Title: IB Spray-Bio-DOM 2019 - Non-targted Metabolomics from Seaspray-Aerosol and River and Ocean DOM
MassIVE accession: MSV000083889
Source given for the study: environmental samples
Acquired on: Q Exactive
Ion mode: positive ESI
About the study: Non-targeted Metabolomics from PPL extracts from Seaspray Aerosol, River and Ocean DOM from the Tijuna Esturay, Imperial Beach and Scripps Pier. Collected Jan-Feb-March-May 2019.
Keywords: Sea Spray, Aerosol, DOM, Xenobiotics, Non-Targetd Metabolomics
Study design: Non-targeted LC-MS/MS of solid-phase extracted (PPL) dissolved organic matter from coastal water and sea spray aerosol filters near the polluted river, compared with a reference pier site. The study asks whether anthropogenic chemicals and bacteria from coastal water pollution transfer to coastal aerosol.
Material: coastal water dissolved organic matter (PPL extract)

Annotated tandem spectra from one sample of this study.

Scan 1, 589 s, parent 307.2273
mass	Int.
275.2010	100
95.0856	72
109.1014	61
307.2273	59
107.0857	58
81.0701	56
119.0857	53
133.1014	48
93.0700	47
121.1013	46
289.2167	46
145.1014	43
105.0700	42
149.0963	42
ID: Ion C19H31O3+, likely [M+H]+ of C19H30O3; structure open. Confidence 0.84.
Assigned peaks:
  m/z 81.0701 C6H9+
  m/z 93.0700 C7H9+
  m/z 95.0856 C7H11+
  m/z 105.0700 C8H9+
  m/z 107.0857 C8H11+
  m/z 109.1014 C8H13+
  m/z 119.0857 C9H11+
  m/z 121.1013 C9H13+
  m/z 145.1014 C11H13+
  m/z 149.0963 C10H13O+
  m/z 275.2010 C18H27O2+
  m/z 289.2167 C19H29O2+
  m/z 307.2273 C19H31O3+ precursor

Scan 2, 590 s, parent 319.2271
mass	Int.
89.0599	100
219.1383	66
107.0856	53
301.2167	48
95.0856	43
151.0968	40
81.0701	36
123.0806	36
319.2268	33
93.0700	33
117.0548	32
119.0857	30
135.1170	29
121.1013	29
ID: The ion is C20H31O3+. Confidence 1.00.
Assigned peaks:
  m/z 81.0701 C6H9+
  m/z 93.0700 C7H9+
  m/z 95.0856 C7H11+
  m/z 107.0856 C8H11+
  m/z 117.0548 C5H9O3+
  m/z 119.0857 C9H11+
  m/z 121.1013 C9H13+
  m/z 123.0806 C8H11O+
  m/z 135.1170 C10H15+
  m/z 219.1383 C14H19O2+
  m/z 301.2167 C20H29O2+
  m/z 319.2268 C20H31O3+ precursor

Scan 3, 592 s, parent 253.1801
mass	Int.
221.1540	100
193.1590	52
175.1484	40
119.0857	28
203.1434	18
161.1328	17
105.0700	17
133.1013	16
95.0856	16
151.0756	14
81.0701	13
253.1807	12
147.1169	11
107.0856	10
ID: The ion is C15H25O3+. Confidence 1.00.
Assigned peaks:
  m/z 81.0701 C6H9+
  m/z 95.0856 C7H11+
  m/z 105.0700 C8H9+
  m/z 107.0856 C8H11+
  m/z 119.0857 C9H11+
  m/z 147.1169 C11H15+
  m/z 151.0756 C9H11O2+
  m/z 161.1328 C12H17+
  m/z 175.1484 C13H19+
  m/z 193.1590 C13H21O+
  m/z 203.1434 C14H19O+
  m/z 221.1540 C14H21O2+
  m/z 253.1807 C15H25O3+ precursor

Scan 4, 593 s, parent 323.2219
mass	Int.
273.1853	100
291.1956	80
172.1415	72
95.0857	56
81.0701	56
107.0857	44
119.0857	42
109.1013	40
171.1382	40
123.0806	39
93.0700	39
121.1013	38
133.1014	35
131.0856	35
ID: The ion is C19H31O4+. Confidence 1.00.
Assigned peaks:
  m/z 81.0701 C6H9+
  m/z 93.0700 C7H9+
  m/z 95.0857 C7H11+
  m/z 107.0857 C8H11+
  m/z 109.1013 C8H13+
  m/z 119.0857 C9H11+
  m/z 121.1013 C9H13+
  m/z 123.0806 C8H11O+
  m/z 131.0856 C10H11+
  m/z 171.1382 C10H19O2+
  m/z 273.1853 C18H25O2+
  m/z 291.1956 C18H27O3+

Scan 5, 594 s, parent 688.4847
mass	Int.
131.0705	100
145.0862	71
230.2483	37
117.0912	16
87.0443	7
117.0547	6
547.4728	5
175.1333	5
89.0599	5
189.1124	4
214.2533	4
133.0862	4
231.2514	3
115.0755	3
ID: The ion is C33H70NO13+. Confidence 0.97.
Assigned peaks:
  m/z 87.0443 C4H7O2+
  m/z 89.0599 C4H9O2+
  m/z 117.0547 C5H9O3+
  m/z 117.0912 C6H13O2+
  m/z 131.0705 C6H11O3+
  m/z 145.0862 C7H13O3+
  m/z 175.1333 C9H19O3+
  m/z 189.1124 C9H17O4+
  m/z 230.2483 C14H32NO+

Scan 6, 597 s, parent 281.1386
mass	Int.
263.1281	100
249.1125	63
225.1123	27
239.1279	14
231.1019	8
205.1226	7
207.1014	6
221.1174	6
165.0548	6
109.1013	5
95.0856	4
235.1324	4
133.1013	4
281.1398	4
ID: Ion C15H21O5+, likely [M+H]+ of C15H20O5; structure open. Confidence 0.92.
Assigned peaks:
  m/z 109.1013 C8H13+
  m/z 165.0548 C9H9O3+
  m/z 205.1226 C13H17O2+
  m/z 207.1014 C12H15O3+
  m/z 221.1174 C13H17O3+
  m/z 225.1123 C12H17O4+
  m/z 231.1019 C14H15O3+
  m/z 239.1279 C13H19O4+
  m/z 249.1125 C14H17O4+
  m/z 263.1281 C15H19O4+
  m/z 281.1398 C15H21O5+ precursor

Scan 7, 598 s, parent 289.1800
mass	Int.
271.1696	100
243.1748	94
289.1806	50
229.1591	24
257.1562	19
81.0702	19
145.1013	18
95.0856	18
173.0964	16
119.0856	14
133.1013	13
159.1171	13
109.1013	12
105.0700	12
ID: The ion is C18H25O3+. Confidence 0.99.
Assigned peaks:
  m/z 81.0702 C6H9+
  m/z 95.0856 C7H11+
  m/z 105.0700 C8H9+
  m/z 109.1013 C8H13+
  m/z 119.0856 C9H11+
  m/z 145.1013 C11H13+
  m/z 159.1171 C12H15+
  m/z 173.0964 C12H13O+
  m/z 229.1591 C16H21O+
  m/z 243.1748 C17H23O+
  m/z 271.1696 C18H23O2+
  m/z 289.1806 C18H25O3+ precursor

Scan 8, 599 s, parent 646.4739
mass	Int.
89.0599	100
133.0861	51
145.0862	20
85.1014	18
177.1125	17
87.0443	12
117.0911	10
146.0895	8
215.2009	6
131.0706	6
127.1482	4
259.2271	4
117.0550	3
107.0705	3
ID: Level 3: related to the [M+NH4]+ ion of Polidocanol, CCCCCCCCCCCCOCCOCCOCCOCCOCCOCCOCCOCCOCCO, with +CH2O2 (+46.0055 Da). (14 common, 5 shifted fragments) Formula C31H64O12, [M+NH4]+. Treat the relationship as a lead only.
Assigned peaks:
  m/z 85.1014 C6H13+
  m/z 87.0443 C4H7O2+
  m/z 89.0599 C4H9O2+
  m/z 107.0705 C4H11O3+
  m/z 117.0911 C6H13O2+
  m/z 127.1482 C9H19+
  m/z 131.0706 C6H11O3+
  m/z 177.1125 C8H17O4+
  m/z 215.2009 C13H27O2+
  m/z 259.2271 C15H31O3+

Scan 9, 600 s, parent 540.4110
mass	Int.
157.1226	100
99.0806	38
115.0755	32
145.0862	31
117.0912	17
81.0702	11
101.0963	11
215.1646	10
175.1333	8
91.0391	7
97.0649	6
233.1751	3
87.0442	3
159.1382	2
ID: Ion C27H58NO9+, likely [M+NH4]+ of C27H54O9; structure open. Confidence 0.95.
Assigned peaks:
  m/z 81.0702 C6H9+
  m/z 91.0391 C3H7O3+
  m/z 97.0649 C6H9O+
  m/z 99.0806 C6H11O+
  m/z 101.0963 C6H13O+
  m/z 115.0755 C6H11O2+
  m/z 117.0912 C6H13O2+
  m/z 145.0862 C7H13O3+
  m/z 157.1226 C9H17O2+
  m/z 175.1333 C9H19O3+
  m/z 215.1646 C12H23O3+
Chance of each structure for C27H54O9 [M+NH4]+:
  C=CCOCC(C)OCC(C)OCC(C)OCC(C)OCC(C)OCC(C)OCC(C)OCC(C)O (in silico) 0.10
  CCC(C)(C)C(=O)OCCCOCCCOCCCOCCCOCCCOCCCOCCCO 0.08
  none of these 0.82

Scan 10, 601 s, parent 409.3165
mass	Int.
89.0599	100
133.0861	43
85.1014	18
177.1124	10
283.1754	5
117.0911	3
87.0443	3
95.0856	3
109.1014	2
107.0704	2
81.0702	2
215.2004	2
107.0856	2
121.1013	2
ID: Ion C21H45O7+, likely [M+H]+ of C21H44O7; structure open. Class: Organooxygen compounds. Confidence 0.98.
Assigned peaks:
  m/z 85.1014 C6H13+
  m/z 89.0599 C4H9O2+
  m/z 177.1124 C8H17O4+
  m/z 283.1754 C12H27O7+
Chance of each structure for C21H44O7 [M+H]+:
  CCCCCCCCCOCCOCCOCCOCCOCCOCCO 0.49
  none of these 0.51

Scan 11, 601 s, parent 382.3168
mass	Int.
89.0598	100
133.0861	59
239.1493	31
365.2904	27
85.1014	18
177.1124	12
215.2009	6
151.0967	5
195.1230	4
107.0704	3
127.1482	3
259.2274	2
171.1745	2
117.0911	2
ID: Ion C19H44NO6+, likely [M+NH4]+ of C19H40O6; structure open. Class: Organooxygen compounds. Confidence 1.00.
Assigned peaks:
  m/z 85.1014 C6H13+
  m/z 89.0598 C4H9O2+
  m/z 151.0967 C6H15O4+
  m/z 177.1124 C8H17O4+
  m/z 239.1493 C10H23O6+
  m/z 365.2904 C19H41O6+
Chance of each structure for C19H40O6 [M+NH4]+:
  3,6,9,12,15-Pentaoxatetracosan-1-ol, CCCCCCCCCOCCOCCOCCOCCOCCO 0.30
  CC(C)CCCCCCOCCOCCOCCOCCOCCO 0.05
  CCCCCC(C)CCOCCOCCOCCOCCOCCO 0.03
  none of these 0.62

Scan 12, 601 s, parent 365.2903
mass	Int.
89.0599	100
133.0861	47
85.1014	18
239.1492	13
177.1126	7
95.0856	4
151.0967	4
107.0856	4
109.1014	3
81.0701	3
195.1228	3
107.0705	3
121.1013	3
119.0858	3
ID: Ion C19H41O6+, likely [M+H]+ of C19H40O6; structure open. Class: Organooxygen compounds. Confidence 0.98.
Assigned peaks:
  m/z 85.1014 C6H13+
  m/z 89.0599 C4H9O2+
  m/z 95.0856 C7H11+
  m/z 151.0967 C6H15O4+
  m/z 177.1126 C8H17O4+
  m/z 239.1492 C10H23O6+
Chance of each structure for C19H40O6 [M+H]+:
  3,6,9,12,15-Pentaoxatetracosan-1-ol, CCCCCCCCCOCCOCCOCCOCCOCCO 0.44
  CCCCCC(C)CCOCCOCCOCCOCCOCCO 0.06
  CCCCCCC(C)COCCOCCOCCOCCOCCO 0.04
  CC(C)CCCCCCOCCOCCOCCOCCOCCO 0.04
  CCC(C)CCCCCOCCOCCOCCOCCOCCO 0.03
  none of these 0.39
